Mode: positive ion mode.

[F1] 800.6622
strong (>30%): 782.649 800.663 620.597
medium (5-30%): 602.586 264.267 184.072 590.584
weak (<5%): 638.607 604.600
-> Likely formula C46H89NO9 ([M+H]+, ion C46H90NO9+). Likely class: Fatty Acyls. Confidence 1.00. Retention 7.7 min.
Fragment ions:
  800.663 precursor
  782.649 C46H88NO8+ (H2O lost)
  638.607 C40H80NO4+ (C6H10O5 lost)
  620.597 C40H78NO3+ (C6H12O6 lost)
  602.586 C40H76NO2+ (C6H14O7 lost)
  590.584 C39H76NO2+
  264.267 C18H34N+

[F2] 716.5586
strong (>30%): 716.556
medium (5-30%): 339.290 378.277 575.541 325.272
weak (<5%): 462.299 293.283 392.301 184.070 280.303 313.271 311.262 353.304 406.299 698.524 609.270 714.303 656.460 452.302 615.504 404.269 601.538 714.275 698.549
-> Likely formula C40H78NO7P ([M+H]+, ion C40H79NO7P+). Likely class: Glycerophospholipids. Confidence 0.97. Retention 7.5 min.
Fragment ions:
  716.556 precursor
  575.541 C38H71O3+ (C2H8NO4P lost)
  462.299 C23H45NO6P+
  339.290 C21H39O3+
  325.272 C20H37O3+
  293.283 C20H37O+

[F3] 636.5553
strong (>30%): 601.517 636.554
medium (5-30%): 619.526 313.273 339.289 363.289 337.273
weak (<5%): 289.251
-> DG 36:3, C39H70O5, [M+NH4]+; diacylglycerol by its class-specific fragments. Retention 7.7 min.
Fragment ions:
  636.554 precursor
  619.526 C39H71O5+ (NH3 lost)
  601.517 C39H69O4+ (H2O + NH3 lost)
  363.289 C23H39O3+
  339.289 C21H39O3+
  337.273 C21H37O3+
  313.273 C19H37O3+
  289.251 C20H33O+

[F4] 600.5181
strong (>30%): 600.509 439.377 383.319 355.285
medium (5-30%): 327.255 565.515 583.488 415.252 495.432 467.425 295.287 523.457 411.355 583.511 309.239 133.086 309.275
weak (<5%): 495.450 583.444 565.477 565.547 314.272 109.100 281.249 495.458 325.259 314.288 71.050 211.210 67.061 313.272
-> The ion is best explained as C35H70NO6+. Retention 7.8 min.
Fragment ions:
  467.425 C33H55O+ (C2H15NO5 lost)
  439.377 C27H51O4+ (C8H19NO2 lost)
  355.285 C21H39O4+
  327.255 C22H33NO+•
  281.249 C18H33O2+

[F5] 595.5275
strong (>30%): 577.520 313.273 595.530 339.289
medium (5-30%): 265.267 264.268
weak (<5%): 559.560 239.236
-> Best ion formula, uncertain: C37H71O5+. Retention 7.9 min.
Fragment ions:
  595.530 precursor
  577.520 C37H69O4+ (H2O lost)
  339.289 C21H39O3+
  313.273 C19H37O3+

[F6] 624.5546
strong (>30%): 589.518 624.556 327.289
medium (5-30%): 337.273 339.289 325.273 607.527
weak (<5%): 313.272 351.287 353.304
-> diacylglycerol; DG 35:2; C38H70O5; [M+NH4]+. Retention 7.8 min.
Fragment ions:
  624.556 precursor
  607.527 C38H71O5+ (NH3 lost)
  589.518 C38H69O4+ (H2O + NH3 lost)
  351.287 C22H39O3+
  339.289 C21H39O3+
  337.273 C21H37O3+
  327.289 C20H39O3+
  325.273 C20H37O3+
  313.272 C19H37O3+

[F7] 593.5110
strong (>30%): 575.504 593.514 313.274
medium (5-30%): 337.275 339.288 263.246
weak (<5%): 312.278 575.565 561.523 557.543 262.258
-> Likely formula C37H68O5 ([M+H]+, ion C37H69O5+). Likely class: Glycerolipids. Confidence 0.99. Retention 7.6 min.
Fragment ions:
  593.514 precursor
  575.504 C37H67O4+ (H2O lost)
  339.288 C21H39O3+
  337.275 C21H37O3+
  313.274 C19H37O3+

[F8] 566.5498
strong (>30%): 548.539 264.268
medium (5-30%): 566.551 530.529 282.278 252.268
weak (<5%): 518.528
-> Level 3: Cer 18:1;O2/18:0 | C36H71NO3 | [M+H]+. Retention 7.5 min.
Fragment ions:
  566.551 precursor
  548.539 C36H70NO2+ (H2O lost)
  530.529 C36H68NO+ (2 H2O lost)
  282.278 C18H36NO+
  264.268 C18H34N+
  252.268 C17H34N+

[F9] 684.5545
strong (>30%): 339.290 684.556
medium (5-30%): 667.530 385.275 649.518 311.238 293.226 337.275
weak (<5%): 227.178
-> DG 18:1_22:6, C43H70O5, [M+NH4]+; diacylglycerol by its class-specific fragments. Retention 7.4 min.
Fragment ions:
  684.556 precursor
  667.530 C43H71O5+ (NH3 lost)
  649.518 C43H69O4+ (H2O + NH3 lost)
  385.275 C25H37O3+
  339.290 C21H39O3+
  337.275 C21H37O3+
  311.238 C22H31O+
  293.226 C22H29+

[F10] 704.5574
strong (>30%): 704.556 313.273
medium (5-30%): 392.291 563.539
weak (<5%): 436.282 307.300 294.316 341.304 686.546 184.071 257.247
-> Likely formula C39H78NO7P ([M+H]+, ion C39H79NO7P+). Likely class: Glycerophospholipids. Confidence 1.00. Retention 7.7 min.
Fragment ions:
  704.556 precursor
  563.539 C37H71O3+ (C2H8NO4P lost)
  436.282 C21H43NO6P+
  392.291 C20H43NO4P+
  313.273 C19H37O3+
  307.300 C21H39O+

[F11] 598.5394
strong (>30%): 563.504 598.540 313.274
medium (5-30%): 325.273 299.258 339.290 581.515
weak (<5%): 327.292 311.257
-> [M+NH4]+ of DG 33:1, C36H68O5 (rule-based lipid annotation). Retention 7.7 min.
Fragment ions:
  598.540 precursor
  581.515 C36H69O5+ (NH3 lost)
  563.504 C36H67O4+ (H2O + NH3 lost)
  339.290 C21H39O3+
  325.273 C20H37O3+
  313.274 C19H37O3+
  299.258 C18H35O3+

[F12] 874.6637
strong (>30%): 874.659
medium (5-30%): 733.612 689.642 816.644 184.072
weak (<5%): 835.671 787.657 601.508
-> [M+H]+ of PC O-44:7, C52H92NO7P (rule-based lipid annotation). Retention 7.9 min.
Fragment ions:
  874.659 precursor
  689.642 C45H85O4+ (C7H8NO3P lost)
  184.072 C9H12O4+•

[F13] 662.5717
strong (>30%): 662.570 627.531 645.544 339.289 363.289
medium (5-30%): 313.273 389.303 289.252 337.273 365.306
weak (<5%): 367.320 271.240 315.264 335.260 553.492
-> diacylglycerol; DG 18:1_20:3; C41H72O5; [M+NH4]+. Chain lengths come from the fragments; sn-positions and double-bond positions are open. Retention 7.8 min.
Fragment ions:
  662.570 precursor
  645.544 C41H73O5+ (NH3 lost)
  627.531 C41H71O4+ (H2O + NH3 lost)
  389.303 C25H41O3+
  367.320 C23H43O3+
  365.306 C23H41O3+
  363.289 C23H39O3+
  339.289 C21H39O3+
  337.273 C21H37O3+
  313.273 C19H37O3+
  289.252 C20H33O+
  271.240 C20H31+

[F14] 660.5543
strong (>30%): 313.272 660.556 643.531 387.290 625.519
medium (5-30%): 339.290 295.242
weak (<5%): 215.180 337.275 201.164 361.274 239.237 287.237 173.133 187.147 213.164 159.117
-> Head-group and chain ions give diacylglycerol: DG 16:0_22:5, C41H70O5, [M+NH4]+. Retention 7.5 min.
Fragment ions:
  660.556 precursor
  643.531 C41H71O5+ (NH3 lost)
  625.519 C41H69O4+ (H2O + NH3 lost)
  387.290 C25H39O3+
  339.290 C21H39O3+
  337.275 C21H37O3+
  313.272 C19H37O3+
  295.242 C22H31+
  215.180 C16H23+

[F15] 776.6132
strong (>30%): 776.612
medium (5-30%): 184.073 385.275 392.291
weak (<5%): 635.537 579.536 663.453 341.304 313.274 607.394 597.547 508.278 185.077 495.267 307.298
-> phosphatidylcholine; PC 35:0; C43H86NO8P; [M+H]+. Retention 7.5 min.
Fragment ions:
  776.612 precursor
  635.537 C36H76O6P+ (C7H11NO2 lost)
  579.536 C37H71O4+ (C6H16NO4P lost)
  392.291 C20H43NO4P+
  385.275 C25H37O3+
  341.304 C21H41O3+
  313.274 C19H37O3+
  184.073 C5H15NO4P+

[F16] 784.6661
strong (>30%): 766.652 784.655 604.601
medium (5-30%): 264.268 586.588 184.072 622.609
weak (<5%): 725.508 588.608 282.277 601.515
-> Likely formula C46H89NO8 ([M+H]+, ion C46H90NO8+). Likely class: Sphingolipids. Confidence 1.00. Retention 7.9 min.
Fragment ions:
  766.652 C46H88NO7+ (H2O lost)
  622.609 C40H80NO3+ (C6H10O5 lost)
  604.601 C40H78NO2+ (C6H12O6 lost)
  586.588 C40H76NO+ (C6H14O7 lost)
  264.268 C18H34N+

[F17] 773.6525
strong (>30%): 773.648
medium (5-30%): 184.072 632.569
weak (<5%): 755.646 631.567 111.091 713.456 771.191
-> Lipid: SM 39:1;O2 (C44H89N2O6P, [M+H]+). Retention 7.6 min.
Fragment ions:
  773.648 precursor
  755.646 C44H88N2O5P+ (H2O lost)
  184.072 C5H15NO4P+
  111.091 C6H11N2+

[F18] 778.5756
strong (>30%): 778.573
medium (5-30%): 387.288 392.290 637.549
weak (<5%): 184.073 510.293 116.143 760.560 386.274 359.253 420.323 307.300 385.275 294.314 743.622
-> Ion formula C45H81NO7P+; adduct and structure open. Likely class: Glycerophospholipids. Confidence 1.00. Retention 7.6 min.
Fragment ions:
  778.573 precursor
  760.560 C45H79NO6P+ (H2O lost)
  392.290 C20H43NO4P+
  387.288 C25H39O3+
  184.073 C5H15NO4P+
  116.143 C7H18N+

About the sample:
Species: Mus musculus
Method: positive mode
Genotype: wild type
Material: tibialis anterior skeletal muscle
Title: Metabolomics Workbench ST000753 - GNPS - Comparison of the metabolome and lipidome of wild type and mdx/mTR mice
Keywords: Metabolomics Workbench, ST000753, MS analysis
